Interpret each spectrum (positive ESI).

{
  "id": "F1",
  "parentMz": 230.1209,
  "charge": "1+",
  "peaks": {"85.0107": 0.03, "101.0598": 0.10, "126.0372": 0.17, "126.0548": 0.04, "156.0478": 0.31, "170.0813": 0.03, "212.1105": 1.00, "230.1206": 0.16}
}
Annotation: Ion formula C11H20NO2S+; adduct and structure open. (p = 0.99). Eluted at 7.4 min.
Peak assignments: 230.1206 = C11H20NO2S+ (precursor); 212.1105 = C11H18NOS+; 156.0478 = C7H10NOS+; 126.0372 = C6H8NS+; 101.0598 = C5H9O2+

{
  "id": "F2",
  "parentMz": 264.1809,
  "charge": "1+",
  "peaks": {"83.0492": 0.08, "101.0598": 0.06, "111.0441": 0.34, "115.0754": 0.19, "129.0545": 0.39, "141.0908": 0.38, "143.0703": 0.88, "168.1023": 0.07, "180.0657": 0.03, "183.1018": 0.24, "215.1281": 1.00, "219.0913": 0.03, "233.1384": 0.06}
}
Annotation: C12H26NO5+; most likely C12H22O5 as [M+NH4]+. No structure assigned. (p = 0.99). Eluted at 7.4 min.
Peak assignments: 233.1384 = C11H21O5+; 215.1281 = C11H19O4+; 183.1018 = C10H15O3+; 168.1023 = C9H14NO2+; 143.0703 = C7H11O3+; 141.0908 = C8H13O2+; 129.0545 = C6H9O3+; 115.0754 = C6H11O2+; 111.0441 = C6H7O2+; 101.0598 = C5H9O2+; 83.0492 = C5H7O+

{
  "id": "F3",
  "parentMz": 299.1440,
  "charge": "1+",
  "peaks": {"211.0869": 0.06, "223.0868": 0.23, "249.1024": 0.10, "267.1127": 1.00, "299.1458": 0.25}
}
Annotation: No confident match or formula. Eluted at 7.4 min.

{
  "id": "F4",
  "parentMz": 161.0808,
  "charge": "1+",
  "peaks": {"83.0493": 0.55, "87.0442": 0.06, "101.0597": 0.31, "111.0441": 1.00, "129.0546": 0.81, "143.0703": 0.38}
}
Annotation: C7H13O4+; most likely C7H12O4 as [M+H]+. No structure assigned. (p = 1.00). Eluted at 7.4 min.
Structure candidates for C7H12O4 [M+H]+, most likely first: Methyl hexanedioate, COC(=O)CCCCC(=O)O: 13%; pimelic acid, O=C(O)CCCCCC(=O)O: 5%; none of these: 82%
Peak assignments: 143.0703 = C7H11O3+; 129.0546 = C6H9O3+; 111.0441 = C6H7O2+; 101.0597 = C5H9O2+; 87.0442 = C4H7O2+; 83.0493 = C5H7O+

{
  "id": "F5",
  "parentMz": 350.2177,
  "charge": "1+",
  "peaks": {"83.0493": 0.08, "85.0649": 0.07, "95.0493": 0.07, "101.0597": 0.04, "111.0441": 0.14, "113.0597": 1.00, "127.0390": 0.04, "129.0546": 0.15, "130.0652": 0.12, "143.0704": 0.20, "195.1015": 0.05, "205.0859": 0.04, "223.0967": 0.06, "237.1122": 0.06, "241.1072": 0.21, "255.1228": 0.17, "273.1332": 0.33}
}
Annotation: C16H32NO7+; most likely C16H28O7 as [M+NH4]+. No structure assigned. (p = 0.98). Eluted at 7.6 min.
Peak assignments: 273.1332 = C13H21O6+; 255.1228 = C13H19O5+; 237.1122 = C13H17O4+; 143.0704 = C7H11O3+; 129.0546 = C6H9O3+; 127.0390 = C6H7O3+; 113.0597 = C6H9O2+; 111.0441 = C6H7O2+; 95.0493 = C6H7O+; 85.0649 = C5H9O+; 83.0493 = C5H7O+

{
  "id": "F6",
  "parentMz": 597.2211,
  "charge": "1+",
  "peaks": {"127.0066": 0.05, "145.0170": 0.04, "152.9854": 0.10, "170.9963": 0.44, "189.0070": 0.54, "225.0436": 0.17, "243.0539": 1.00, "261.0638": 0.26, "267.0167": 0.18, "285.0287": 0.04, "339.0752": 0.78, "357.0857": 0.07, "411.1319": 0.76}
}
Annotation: C32H32F3N2O6+ fits the precursor and fragments; [M+H]+ of C32H31F3N2O6. Structure not assigned. Eluted at 7.2 min.
Peak assignments: 261.0638 = C14H8F3N2+

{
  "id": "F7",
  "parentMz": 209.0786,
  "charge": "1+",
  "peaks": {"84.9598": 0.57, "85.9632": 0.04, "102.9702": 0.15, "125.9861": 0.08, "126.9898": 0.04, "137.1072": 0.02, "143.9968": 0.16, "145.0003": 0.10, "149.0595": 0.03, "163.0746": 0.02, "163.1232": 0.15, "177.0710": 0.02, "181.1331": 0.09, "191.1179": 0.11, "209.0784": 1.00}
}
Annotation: Unknown. Eluted at 7.2 min.

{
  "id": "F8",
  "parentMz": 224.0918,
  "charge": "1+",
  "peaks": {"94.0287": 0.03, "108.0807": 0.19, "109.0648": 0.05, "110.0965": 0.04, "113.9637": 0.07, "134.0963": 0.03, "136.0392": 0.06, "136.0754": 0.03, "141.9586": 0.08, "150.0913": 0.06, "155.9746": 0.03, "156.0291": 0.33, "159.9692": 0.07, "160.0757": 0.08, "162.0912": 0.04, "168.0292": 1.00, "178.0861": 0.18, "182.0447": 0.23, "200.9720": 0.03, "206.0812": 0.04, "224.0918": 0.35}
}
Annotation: Ion formula C11H14NO4+; adduct and structure open. (p = 0.99). Eluted at 7.3 min.
Peak assignments: 224.0918 = C11H14NO4+ (precursor); 182.0447 = C8H8NO4+; 178.0861 = C10H12NO2+; 168.0292 = C7H6NO4+; 160.0757 = C10H10NO+; 156.0291 = C6H6NO4+; 150.0913 = C9H12NO+; 136.0392 = C7H6NO2+; 110.0965 = C7H12N+; 109.0648 = C7H9O+; 108.0807 = C7H10N+

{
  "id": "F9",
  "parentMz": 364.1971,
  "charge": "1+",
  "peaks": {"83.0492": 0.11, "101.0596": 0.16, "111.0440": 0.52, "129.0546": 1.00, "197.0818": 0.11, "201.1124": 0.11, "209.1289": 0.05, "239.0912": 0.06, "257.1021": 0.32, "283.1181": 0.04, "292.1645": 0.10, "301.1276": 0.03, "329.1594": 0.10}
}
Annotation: C16H30NO8+; most likely C16H26O8 as [M+NH4]+. No structure assigned. (p = 0.97). Eluted at 7.2 min.
Peak assignments: 329.1594 = C16H25O7+; 283.1181 = C14H19O6+; 201.1124 = C10H17O4+; 197.0818 = C10H13O4+; 129.0546 = C6H9O3+; 111.0440 = C6H7O2+; 101.0596 = C5H9O2+; 83.0492 = C5H7O+

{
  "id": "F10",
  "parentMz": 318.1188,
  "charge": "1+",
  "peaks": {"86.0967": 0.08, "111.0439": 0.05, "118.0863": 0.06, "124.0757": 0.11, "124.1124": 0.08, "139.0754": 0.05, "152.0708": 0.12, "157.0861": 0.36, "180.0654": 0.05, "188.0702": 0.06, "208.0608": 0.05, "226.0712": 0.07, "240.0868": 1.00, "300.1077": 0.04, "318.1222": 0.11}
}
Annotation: Ion formula C13H20NO8+; adduct and structure open. (p = 0.99). Eluted at 7.1 min.
Peak assignments: 318.1222 = C13H20NO8+ (precursor); 300.1077 = C13H18NO7+; 240.0868 = C11H14NO5+; 226.0712 = C10H12NO5+; 208.0608 = C10H10NO4+; 188.0702 = C11H10NO2+; 180.0654 = C9H10NO3+; 157.0861 = C8H13O3+; 152.0708 = C8H10NO2+; 139.0754 = C8H11O2+; 124.1124 = C8H14N+; 124.0757 = C7H10NO+; 118.0863 = C5H12NO2+; 111.0439 = C6H7O2+; 86.0967 = C5H12N+

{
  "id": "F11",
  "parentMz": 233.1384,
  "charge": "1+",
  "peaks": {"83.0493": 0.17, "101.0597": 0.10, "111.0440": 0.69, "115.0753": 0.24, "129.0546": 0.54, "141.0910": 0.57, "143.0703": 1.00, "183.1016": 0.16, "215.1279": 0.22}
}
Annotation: C11H21O5+; most likely C11H20O5 as [M+H]+. No structure assigned. (p = 0.99). Eluted at 7.4 min.
Peak assignments: 215.1279 = C11H19O4+; 183.1016 = C10H15O3+; 143.0703 = C7H11O3+; 141.0910 = C8H13O2+; 129.0546 = C6H9O3+; 115.0753 = C6H11O2+; 111.0440 = C6H7O2+; 101.0597 = C5H9O2+; 83.0493 = C5H7O+

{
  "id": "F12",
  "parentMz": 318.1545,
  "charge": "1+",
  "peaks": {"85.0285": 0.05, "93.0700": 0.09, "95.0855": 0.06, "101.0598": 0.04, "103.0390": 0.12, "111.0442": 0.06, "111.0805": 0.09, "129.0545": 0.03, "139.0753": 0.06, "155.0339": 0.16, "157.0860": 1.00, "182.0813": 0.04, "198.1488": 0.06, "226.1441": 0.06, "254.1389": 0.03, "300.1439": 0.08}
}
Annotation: Ion formula C14H24NO7+; adduct and structure open. (p = 0.99). Eluted at 7.5 min.
Peak assignments: 300.1439 = C14H22NO6+; 226.1441 = C12H20NO3+; 198.1488 = C11H20NO2+; 157.0860 = C8H13O3+; 155.0339 = C7H7O4+; 139.0753 = C8H11O2+; 111.0805 = C7H11O+; 111.0442 = C6H7O2+; 103.0390 = C4H7O3+; 95.0855 = C7H11+; 93.0700 = C7H9+; 85.0285 = C4H5O2+

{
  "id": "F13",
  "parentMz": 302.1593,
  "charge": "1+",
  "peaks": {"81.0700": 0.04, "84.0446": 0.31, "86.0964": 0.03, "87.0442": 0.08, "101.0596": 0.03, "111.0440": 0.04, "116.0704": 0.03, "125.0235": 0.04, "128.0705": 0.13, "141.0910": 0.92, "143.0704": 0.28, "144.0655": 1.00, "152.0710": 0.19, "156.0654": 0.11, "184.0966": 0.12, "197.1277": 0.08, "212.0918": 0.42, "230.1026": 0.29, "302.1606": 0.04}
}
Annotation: Ion formula C14H24NO6+; adduct and structure open. Another ion of the same compound would help confirm this. (p = 0.94). Eluted at 7.3 min.
Peak assignments: 302.1606 = C14H24NO6+ (precursor); 230.1026 = C10H16NO5+; 212.0918 = C10H14NO4+; 184.0966 = C9H14NO3+; 156.0654 = C7H10NO3+; 152.0710 = C8H10NO2+; 144.0655 = C6H10NO3+; 143.0704 = C7H11O3+; 141.0910 = C8H13O2+; 128.0705 = C6H10NO2+; 125.0235 = C6H5O3+; 87.0442 = C4H7O2+; 84.0446 = C4H6NO+; 81.0700 = C6H9+

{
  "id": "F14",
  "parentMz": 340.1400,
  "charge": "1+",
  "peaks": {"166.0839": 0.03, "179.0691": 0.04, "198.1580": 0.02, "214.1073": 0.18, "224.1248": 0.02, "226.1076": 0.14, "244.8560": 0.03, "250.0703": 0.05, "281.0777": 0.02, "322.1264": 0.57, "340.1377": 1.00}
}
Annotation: Not annotated. Eluted at 7.5 min.

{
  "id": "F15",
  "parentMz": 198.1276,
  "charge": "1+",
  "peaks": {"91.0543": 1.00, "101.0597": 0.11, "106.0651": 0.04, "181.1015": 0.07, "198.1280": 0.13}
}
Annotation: Ion formula C14H16N+; adduct and structure open. Class: Benzene and substituted derivatives. (p = 1.00). Eluted at 7.2 min.
Peak assignments: 198.1280 = C14H16N+ (precursor); 181.1015 = C14H13+; 91.0543 = C7H7+

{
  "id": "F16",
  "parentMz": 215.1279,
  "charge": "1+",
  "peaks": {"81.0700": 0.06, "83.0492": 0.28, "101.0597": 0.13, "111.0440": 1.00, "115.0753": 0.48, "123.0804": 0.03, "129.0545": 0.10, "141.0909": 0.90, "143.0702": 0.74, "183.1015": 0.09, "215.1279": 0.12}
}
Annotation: Ion formula C11H19O4+; adduct and structure open. (p = 1.00). Eluted at 7.4 min.
Peak assignments: 215.1279 = C11H19O4+ (precursor); 183.1015 = C10H15O3+; 143.0702 = C7H11O3+; 141.0909 = C8H13O2+; 129.0545 = C6H9O3+; 115.0753 = C6H11O2+; 111.0440 = C6H7O2+; 101.0597 = C5H9O2+; 83.0492 = C5H7O+; 81.0700 = C6H9+

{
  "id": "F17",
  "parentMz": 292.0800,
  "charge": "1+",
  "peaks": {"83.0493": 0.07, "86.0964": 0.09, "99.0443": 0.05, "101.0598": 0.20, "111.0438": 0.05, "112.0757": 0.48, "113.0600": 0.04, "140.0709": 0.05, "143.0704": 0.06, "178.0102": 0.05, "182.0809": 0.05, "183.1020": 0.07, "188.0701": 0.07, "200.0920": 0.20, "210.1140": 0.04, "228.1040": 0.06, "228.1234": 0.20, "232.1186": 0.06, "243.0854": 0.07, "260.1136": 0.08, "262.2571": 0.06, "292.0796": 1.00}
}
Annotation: C12H15NNaO6+; most likely C12H15NO6 as [M+Na]+. No structure assigned. Class: Carboxylic acids and derivatives. Another ion of the same compound would help confirm this. (p = 0.91). Eluted at 7.3 min.
Peak assignments: 292.0796 = C12H15NNaO6+ (precursor); 243.0854 = C11H15O6+; 200.0920 = C9H14NO4+; 188.0701 = C11H10NO2+; 183.1020 = C10H15O3+; 182.0809 = C9H12NO3+; 178.0102 = C6H5NNaO4+; 143.0704 = C7H11O3+; 140.0709 = C7H10NO2+; 113.0600 = C6H9O2+; 112.0757 = C6H10NO+; 111.0438 = C6H7O2+; 101.0598 = C5H9O2+; 99.0443 = C5H7O2+; 86.0964 = C5H12N+; 83.0493 = C5H7O+

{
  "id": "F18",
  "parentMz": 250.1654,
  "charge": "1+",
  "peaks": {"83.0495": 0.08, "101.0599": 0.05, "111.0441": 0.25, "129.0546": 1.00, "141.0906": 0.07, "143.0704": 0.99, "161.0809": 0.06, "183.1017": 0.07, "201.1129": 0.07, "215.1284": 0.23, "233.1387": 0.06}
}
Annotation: Ion formula C11H24NO5+; adduct and structure open. Another ion of the same compound would help confirm this. (p = 0.97). Eluted at 7.5 min.
Peak assignments: 233.1387 = C11H21O5+; 215.1284 = C11H19O4+; 201.1129 = C10H17O4+; 183.1017 = C10H15O3+; 161.0809 = C7H13O4+; 141.0906 = C8H13O2+; 129.0546 = C6H9O3+; 111.0441 = C6H7O2+; 101.0599 = C5H9O2+; 83.0495 = C5H7O+

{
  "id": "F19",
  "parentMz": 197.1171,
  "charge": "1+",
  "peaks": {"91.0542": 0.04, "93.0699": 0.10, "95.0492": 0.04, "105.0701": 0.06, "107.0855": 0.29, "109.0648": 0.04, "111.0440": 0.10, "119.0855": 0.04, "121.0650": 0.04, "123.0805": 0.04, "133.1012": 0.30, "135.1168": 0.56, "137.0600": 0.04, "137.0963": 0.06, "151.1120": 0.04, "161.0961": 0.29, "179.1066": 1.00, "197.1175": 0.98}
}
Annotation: Level 2: Loliolide | C11H16O3 | [M+H]+ | CC1(C)CC(O)CC2(C)OC(=O)C=C12. Compound class: Benzofurans. Eluted at 7.3 min.
Peak assignments: 197.1175 = C11H17O3+ (precursor); 179.1066 = C11H15O2+; 161.0961 = C11H13O+; 151.1120 = C10H15O+; 137.0963 = C9H13O+; 137.0600 = C8H9O2+; 135.1168 = C10H15+; 133.1012 = C10H13+; 123.0805 = C8H11O+; 121.0650 = C8H9O+; 119.0855 = C9H11+; 109.0648 = C7H9O+; 107.0855 = C8H11+; 105.0701 = C8H9+; 95.0492 = C6H7O+; 93.0699 = C7H9+; 91.0542 = C7H7+

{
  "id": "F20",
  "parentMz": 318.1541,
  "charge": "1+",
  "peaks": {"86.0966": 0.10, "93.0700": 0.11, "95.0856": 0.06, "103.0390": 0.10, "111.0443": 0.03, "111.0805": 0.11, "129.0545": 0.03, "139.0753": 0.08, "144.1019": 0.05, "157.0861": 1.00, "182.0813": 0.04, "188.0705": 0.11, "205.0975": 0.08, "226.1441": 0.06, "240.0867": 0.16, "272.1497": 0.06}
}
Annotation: Ion formula C14H24NO7+; adduct and structure open. (p = 0.99). Eluted at 7.0 min.
Peak assignments: 272.1497 = C13H22NO5+; 240.0867 = C11H14NO5+; 226.1441 = C12H20NO3+; 188.0705 = C11H10NO2+; 157.0861 = C8H13O3+; 144.1019 = C7H14NO2+; 139.0753 = C8H11O2+; 111.0805 = C7H11O+; 103.0390 = C4H7O3+; 95.0856 = C7H11+; 93.0700 = C7H9+; 86.0966 = C5H12N+

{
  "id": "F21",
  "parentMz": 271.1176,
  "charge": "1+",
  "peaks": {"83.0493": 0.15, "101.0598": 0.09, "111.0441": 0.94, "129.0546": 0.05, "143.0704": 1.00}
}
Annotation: Tentative composition C13H19O6+. (p = 0.68). Eluted at 7.6 min.
Peak assignments: 143.0704 = C7H11O3+; 129.0546 = C6H9O3+; 111.0441 = C6H7O2+; 101.0598 = C5H9O2+; 83.0493 = C5H7O+

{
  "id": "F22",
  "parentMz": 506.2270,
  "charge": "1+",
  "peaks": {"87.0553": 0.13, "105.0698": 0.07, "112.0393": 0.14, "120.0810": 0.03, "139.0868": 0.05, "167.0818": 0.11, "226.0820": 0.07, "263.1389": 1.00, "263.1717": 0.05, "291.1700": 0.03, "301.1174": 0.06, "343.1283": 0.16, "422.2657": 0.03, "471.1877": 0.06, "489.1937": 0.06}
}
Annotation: C23H32N5O8+; most likely C23H31N5O8 as [M+H]+. No structure assigned. (p = 0.93). Eluted at 7.1 min.
Structure candidates for C23H31N5O8 [M+H]+, most likely first: CC(=O)NC(CO)C(=O)NC(CC(N)=O)C(=O)N1CCCC1C(=O)NC(Cc1ccccc1)C(=O)O (in silico): 16%; none of these: 84%
Peak assignments: 471.1877 = C23H27N4O7+; 343.1283 = C18H19N2O5+; 301.1174 = C16H17N2O4+; 263.1717 = C10H23N4O4+; 263.1389 = C14H19N2O3+; 226.0820 = C9H12N3O4+; 167.0818 = C8H11N2O2+; 139.0868 = C7H11N2O+; 112.0393 = C5H6NO2+; 105.0698 = C8H9+; 87.0553 = C3H7N2O+

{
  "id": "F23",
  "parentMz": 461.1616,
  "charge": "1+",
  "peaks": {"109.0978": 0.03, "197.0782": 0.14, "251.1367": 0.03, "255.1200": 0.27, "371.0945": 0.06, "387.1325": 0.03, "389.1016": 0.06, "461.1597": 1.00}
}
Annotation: Unassigned. Eluted at 7.3 min.

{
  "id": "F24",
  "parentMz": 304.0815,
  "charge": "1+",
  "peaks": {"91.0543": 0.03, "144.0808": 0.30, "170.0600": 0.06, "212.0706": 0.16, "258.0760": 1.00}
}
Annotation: C15H14NO6+; most likely C15H13NO6 as [M+H]+. No structure assigned. (p = 0.98). Eluted at 7.6 min.
Peak assignments: 258.0760 = C14H12NO4+; 212.0706 = C13H10NO2+; 170.0600 = C11H8NO+; 144.0808 = C10H10N+

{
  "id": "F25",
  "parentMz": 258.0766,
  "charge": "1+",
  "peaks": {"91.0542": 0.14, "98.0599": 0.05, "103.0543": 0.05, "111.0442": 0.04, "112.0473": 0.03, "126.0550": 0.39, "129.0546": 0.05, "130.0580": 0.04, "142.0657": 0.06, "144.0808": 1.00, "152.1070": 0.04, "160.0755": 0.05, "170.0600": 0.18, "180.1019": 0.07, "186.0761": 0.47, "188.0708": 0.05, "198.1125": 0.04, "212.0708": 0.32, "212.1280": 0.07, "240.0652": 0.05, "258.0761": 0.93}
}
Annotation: Ion formula C14H12NO4+; adduct and structure open. (p = 1.00). Eluted at 7.6 min.
Peak assignments: 258.0761 = C14H12NO4+ (precursor); 240.0652 = C14H10NO3+; 212.0708 = C13H10NO2+; 188.0708 = C11H10NO2+; 170.0600 = C11H8NO+; 160.0755 = C10H10NO+; 144.0808 = C10H10N+; 142.0657 = C10H8N+; 126.0550 = C6H8NO2+; 111.0442 = C6H7O2+; 103.0543 = C8H7+; 91.0542 = C7H7+

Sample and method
Source: Serratia plymuthica
Acquired on: Q-Exactive
Preparation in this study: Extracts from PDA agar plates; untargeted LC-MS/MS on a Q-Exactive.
Sample metadata: medium: PDA agar; treatment: monoculture
Dataset: Fusarium - Serratia Interaction
Accession: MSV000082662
